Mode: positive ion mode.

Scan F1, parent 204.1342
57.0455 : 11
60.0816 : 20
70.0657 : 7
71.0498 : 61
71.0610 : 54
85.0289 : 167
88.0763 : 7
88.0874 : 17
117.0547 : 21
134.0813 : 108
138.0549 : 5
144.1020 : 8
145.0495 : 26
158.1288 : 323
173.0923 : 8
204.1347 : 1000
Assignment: Ion C8H18N3O3+, likely [M+H]+ of C8H17N3O3; structure open. Estimated probability 0.94. It comes off at 5.3 min. Collision energy 35.
Candidates for C8H17N3O3 [M+H]+, with the chance of each: CN=C(NC)NCCCC(O)C(=O)O (in silico): 0.22; not listed: 0.78

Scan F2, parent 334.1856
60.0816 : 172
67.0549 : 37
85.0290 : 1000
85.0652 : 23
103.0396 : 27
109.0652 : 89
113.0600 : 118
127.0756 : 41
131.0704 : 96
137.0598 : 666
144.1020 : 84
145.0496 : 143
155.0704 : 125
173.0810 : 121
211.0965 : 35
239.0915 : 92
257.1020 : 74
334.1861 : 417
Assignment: [M+H]+ of CAR 8:1;O3, C15H27NO7. Estimated probability 0.95. It comes off at 6.3 min. Collision energy 35.

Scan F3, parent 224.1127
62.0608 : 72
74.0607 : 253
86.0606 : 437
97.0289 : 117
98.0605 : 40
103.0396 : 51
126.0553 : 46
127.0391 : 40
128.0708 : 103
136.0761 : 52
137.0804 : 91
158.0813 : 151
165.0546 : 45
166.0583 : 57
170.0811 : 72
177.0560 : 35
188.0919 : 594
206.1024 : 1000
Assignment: Fragment formulas: 206.1024 C8H16NO5+, 188.0919 C8H14NO4+, 86.0606 C4H8NO+, 74.0607 C3H8NO+. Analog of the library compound (CC(NC(C=O)C(O)C(O)C(O)CO)C(O)O); mass difference -30.0106, -CH2O. 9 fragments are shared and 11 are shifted. So [M+H]+ of C8H17NO6. Treat the relationship as a lead only. It comes off at 6.1 min. Collision energy 35.

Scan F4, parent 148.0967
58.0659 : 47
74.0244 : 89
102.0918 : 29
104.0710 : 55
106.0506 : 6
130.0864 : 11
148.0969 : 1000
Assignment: Fragments: 104.0710 C4H10NO2+, 102.0918 C5H12NO+, 74.0244 C2H4NO2+, 58.0659 C3H8N+. The ion is C6H14NO3+. Class: Carboxylic acids and derivatives. Estimated probability 1.00. It comes off at 5.1 min. Collision energy 35.

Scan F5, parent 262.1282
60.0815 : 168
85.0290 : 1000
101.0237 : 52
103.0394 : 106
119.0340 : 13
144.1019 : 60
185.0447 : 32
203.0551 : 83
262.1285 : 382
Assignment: Marker ions: 85.0290 acylcarnitine marker, 60.0815 protonated trimethylamine. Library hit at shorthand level: CAR 4:1;O2 | C11H19NO6 | [M+H]+. It comes off at 6.3 min. Collision energy 35.

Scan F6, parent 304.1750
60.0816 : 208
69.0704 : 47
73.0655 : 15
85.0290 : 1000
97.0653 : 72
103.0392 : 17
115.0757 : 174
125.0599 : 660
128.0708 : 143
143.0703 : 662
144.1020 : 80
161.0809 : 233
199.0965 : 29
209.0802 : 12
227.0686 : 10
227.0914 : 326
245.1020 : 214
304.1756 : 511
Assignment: Assigned ions: 227.0914 C11H15O5+, 143.0703 C7H11O3+, 125.0599 C7H9O2+, 85.0290 C4H5O2+. Level 3: CAR 7:1;O2 | C14H25NO6 | [M+H]+. It comes off at 5.4 min. Collision energy 35.

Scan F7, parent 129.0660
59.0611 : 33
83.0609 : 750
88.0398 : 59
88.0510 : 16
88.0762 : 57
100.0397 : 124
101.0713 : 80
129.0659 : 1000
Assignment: Ion C5H9N2O2+, likely [M+H]+ of C5H8N2O2; structure open. Estimated probability 0.85. It comes off at 6.2 min. Collision energy 35.
Candidates for C5H8N2O2 [M+H]+, with the chance of each: 1,2,5,6-tetrahydropyrimidine-6-carboxylic acid, O=C(O)C1CC=NCN1: 0.10; 1,2,3,6-tetrahydropyrazine-2-carboxylic acid, O=C(O)C1CN=CCN1: 0.08; not listed: 0.82

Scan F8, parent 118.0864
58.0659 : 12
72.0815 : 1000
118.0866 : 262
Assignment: The ion is C5H12NO2+. Class: Carboxylic acids and derivatives. Estimated probability 0.99. It comes off at 5.5 min. Collision energy 35.

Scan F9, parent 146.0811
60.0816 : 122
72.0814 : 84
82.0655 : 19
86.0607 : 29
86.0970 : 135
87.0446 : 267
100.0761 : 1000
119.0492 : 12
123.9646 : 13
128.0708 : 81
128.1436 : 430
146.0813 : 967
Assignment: Ion C6H12NO3+, likely [M+H]+ of C6H11NO3; structure open. Estimated probability 0.94. It comes off at 5.8 min. Collision energy 35.
Candidates for C6H11NO3 [M+H]+, with the chance of each: CN1CC(O)CC1C(=O)O: 0.11; O=C(O)C1CCC(O)CN1: 0.03; not listed: 0.86

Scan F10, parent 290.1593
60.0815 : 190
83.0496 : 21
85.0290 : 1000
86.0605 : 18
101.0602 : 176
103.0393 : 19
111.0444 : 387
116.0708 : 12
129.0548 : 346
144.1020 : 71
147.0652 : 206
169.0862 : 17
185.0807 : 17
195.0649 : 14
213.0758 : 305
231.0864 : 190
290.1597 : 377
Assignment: Diagnostic: 85.0290 acylcarnitine marker. Lipid CAR 6:1;O2 (C13H23NO6, [M+H]+), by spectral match. The places of the oxygens and of any double bond are not determined. It comes off at 5.7 min. Collision energy 35.

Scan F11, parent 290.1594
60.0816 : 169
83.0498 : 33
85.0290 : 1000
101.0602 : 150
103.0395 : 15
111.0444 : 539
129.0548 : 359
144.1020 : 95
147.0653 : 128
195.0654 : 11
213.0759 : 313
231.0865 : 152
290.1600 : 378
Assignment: Diagnostic: 85.0290 acylcarnitine marker. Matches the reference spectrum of CAR 6:1;O2: C13H23NO6, ion [M+H]+. The places of the oxygens and of any double bond are not determined. It comes off at 6.1 min. Collision energy 35.

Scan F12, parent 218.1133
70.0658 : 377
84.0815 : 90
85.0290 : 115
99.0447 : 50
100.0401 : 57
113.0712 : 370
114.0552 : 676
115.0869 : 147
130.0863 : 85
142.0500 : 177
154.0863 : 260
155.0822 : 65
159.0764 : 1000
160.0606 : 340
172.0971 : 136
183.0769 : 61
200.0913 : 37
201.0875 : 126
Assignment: Fragment formulas: 159.0764 C6H11N2O3+, 114.0552 C5H8NO2+. Level 3: C8H15N3O4 | [M+H]+ | Acetylcitrulline or isomer | C(CNC(N)=O)CC(NC(C)=O)C(=O)O. It comes off at 5.4 min. Collision energy 35.

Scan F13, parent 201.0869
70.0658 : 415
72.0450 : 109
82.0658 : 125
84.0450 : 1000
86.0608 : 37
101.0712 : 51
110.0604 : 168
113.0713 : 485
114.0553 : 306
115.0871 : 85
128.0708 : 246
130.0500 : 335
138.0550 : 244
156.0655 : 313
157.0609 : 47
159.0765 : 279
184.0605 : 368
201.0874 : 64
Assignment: The ion is C8H13N2O4+. Estimated probability 0.99. It comes off at 5.0 min. Collision energy 35.

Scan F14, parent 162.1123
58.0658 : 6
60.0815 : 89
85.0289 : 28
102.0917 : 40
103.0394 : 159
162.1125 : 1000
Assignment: Assigned ions: 103.0394 C4H7O3+, 60.0815 C3H10N+. The ion is C7H16NO3+. Estimated probability 1.00. It comes off at 5.8 min. Collision energy 35.

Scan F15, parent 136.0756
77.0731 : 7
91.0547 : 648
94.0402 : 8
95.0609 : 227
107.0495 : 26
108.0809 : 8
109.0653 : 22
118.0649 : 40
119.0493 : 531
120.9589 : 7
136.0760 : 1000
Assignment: The ion is C8H10NO+. May be an in-source fragment. Estimated probability 1.00. It comes off at 5.8 min. Collision energy 35.

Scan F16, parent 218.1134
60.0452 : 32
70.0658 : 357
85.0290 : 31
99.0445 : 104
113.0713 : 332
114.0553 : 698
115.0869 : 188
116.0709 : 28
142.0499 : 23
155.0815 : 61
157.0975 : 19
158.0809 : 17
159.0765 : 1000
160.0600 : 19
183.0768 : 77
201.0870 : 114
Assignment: Peaks explained: 159.0765 C6H11N2O3+, 114.0553 C5H8NO2+, 70.0658 C4H8N+. Acetylcitrulline, C8H15N3O4, [M+H]+, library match (level 2). SMILES CC(=O)NC(CCCNC(N)=O)C(=O)O Regioisomers cannot be ruled out by MS2. It comes off at 5.0 min. Collision energy 35.

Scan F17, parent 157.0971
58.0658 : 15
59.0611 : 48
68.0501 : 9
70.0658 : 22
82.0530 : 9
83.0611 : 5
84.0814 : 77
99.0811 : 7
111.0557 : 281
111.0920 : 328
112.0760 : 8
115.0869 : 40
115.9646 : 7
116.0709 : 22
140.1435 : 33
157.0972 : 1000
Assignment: The ion is C7H13N2O2+. Class: Carboxylic acids and derivatives. May be an in-source fragment. Estimated probability 0.99. It comes off at 5.1 min. Collision energy 35.

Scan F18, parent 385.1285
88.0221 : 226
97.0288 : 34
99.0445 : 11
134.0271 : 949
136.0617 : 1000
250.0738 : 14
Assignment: Peaks explained: 134.0271 C4H8NO2S+, 99.0445 C5H7O2+, 97.0288 C5H5O2+, 88.0221 C3H6NS+. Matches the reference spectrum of S-adenosylhomocysteine. Formula C14H20N6O5S, ion [M+H]+, structure Nc1ncnc2c1ncn2C1OC(CSCCC(N)C(=O)O)C(O)C1O. It comes off at 6.2 min. Collision energy 35.

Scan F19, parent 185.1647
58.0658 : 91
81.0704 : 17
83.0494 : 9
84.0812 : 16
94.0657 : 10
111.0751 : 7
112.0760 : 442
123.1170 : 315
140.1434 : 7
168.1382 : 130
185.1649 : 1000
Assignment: The ion is C10H21N2O+. Estimated probability 1.00. It comes off at 5.3 min. Collision energy 35.

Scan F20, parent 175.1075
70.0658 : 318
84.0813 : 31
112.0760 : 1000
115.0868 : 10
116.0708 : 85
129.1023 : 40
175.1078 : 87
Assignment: Ion C7H15N2O3+, likely [M+H]+ of C7H14N2O3; structure open. Estimated probability 0.73. It comes off at 6.3 min. Collision energy 35.

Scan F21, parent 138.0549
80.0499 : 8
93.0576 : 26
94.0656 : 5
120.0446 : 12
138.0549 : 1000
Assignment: Fragment formulas: 120.0446 C7H6NO+, 80.0499 C5H6N+. The ion is C7H8NO2+. Estimated probability 1.00. It comes off at 5.3 min. Collision energy 35.

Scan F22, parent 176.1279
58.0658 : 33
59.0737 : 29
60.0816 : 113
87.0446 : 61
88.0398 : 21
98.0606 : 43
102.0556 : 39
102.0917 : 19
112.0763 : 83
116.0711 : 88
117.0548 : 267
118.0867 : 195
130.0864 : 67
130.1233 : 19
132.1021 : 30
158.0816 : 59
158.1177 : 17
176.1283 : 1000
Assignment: Ion C8H18NO3+, likely [M]+ of C8H18NO3; structure open. Estimated probability 0.76. It comes off at 5.6 min. Collision energy 35.

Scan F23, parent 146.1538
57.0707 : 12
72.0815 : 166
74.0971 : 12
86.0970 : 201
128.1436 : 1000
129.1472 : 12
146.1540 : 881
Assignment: Fragment formulas: 128.1436 C8H18N+, 86.0970 C5H12N+, 72.0815 C4H10N+. Ion C8H20NO+, likely [M+H]+ of C8H19NO; structure open. Estimated probability 0.99. It comes off at 5.3 min. Collision energy 35.
Candidates for C8H19NO [M+H]+, with the chance of each: 1-(butylamino)butan-2-ol, CCCCNCC(O)CC: 0.11; 3-(butylamino)butan-2-ol, CCCCNC(C)C(C)O: 0.08; not listed: 0.81

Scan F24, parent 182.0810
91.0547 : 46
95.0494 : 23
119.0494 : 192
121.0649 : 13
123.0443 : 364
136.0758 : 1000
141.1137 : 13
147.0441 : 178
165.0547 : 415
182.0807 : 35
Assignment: Level 2: Tyrosine | C9H11NO3 | [M+H]+ | NC(Cc1ccc(O)cc1)C(=O)O. It comes off at 5.8 min. Collision energy 35.

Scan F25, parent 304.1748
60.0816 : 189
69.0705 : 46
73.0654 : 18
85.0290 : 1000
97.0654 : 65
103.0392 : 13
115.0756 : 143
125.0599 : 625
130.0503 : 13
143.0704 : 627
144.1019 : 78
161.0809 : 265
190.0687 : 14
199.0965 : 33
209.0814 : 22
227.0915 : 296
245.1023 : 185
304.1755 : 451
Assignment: Level 3: CAR 7:1;O2 | C14H25NO6 | [M+H]+. The places of the oxygens and of any double bond are not determined. It comes off at 5.1 min. Collision energy 35.

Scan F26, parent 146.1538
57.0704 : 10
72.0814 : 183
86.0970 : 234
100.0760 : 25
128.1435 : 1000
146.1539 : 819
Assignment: Ion C8H20NO+, likely [M+H]+ of C8H19NO; structure open. Estimated probability 0.99. It comes off at 5.7 min. Collision energy 35.
Candidates for C8H19NO [M+H]+, with the chance of each: 1-(butylamino)butan-2-ol, CCCCNCC(O)CC: 0.11; 3-(butylamino)butan-2-ol, CCCCNC(C)C(C)O: 0.08; not listed: 0.81

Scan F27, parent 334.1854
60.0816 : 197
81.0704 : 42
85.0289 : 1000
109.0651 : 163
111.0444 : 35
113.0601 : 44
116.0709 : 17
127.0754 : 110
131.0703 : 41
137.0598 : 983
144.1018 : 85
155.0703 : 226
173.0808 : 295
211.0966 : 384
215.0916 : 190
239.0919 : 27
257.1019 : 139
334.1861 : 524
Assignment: Main product ions: 173.0808 C8H13O4+, 137.0598 C8H9O2+, 85.0289 C4H5O2+. [M+H]+ of CAR 8:1;O3, C15H27NO7. Estimated probability 0.94. It comes off at 5.6 min. Collision energy 35.

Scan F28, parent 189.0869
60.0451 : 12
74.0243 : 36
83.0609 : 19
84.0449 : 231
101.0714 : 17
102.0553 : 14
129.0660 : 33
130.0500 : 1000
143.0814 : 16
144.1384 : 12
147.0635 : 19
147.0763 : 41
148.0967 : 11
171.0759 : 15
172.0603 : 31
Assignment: Neutral formula C7H12N2O4 ([M+H]+); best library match Aceglutamide, SMILES CC(=O)NC(CCC(N)=O)C(=O)O. Isomers are not excluded. It comes off at 5.2 min. Collision energy 35.

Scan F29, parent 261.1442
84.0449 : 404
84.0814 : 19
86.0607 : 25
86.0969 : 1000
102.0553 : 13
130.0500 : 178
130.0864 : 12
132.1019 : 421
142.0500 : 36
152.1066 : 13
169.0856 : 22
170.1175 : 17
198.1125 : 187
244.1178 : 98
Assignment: [M+H]+, C11H20N2O5, CC(C)CC(N=C(O)CCC(N)C(=O)O)C(=O)O, gamma-Glutamylleucine [level 2] No standard was run, so an isomer is possible. It comes off at 5.3 min. Collision energy 35.
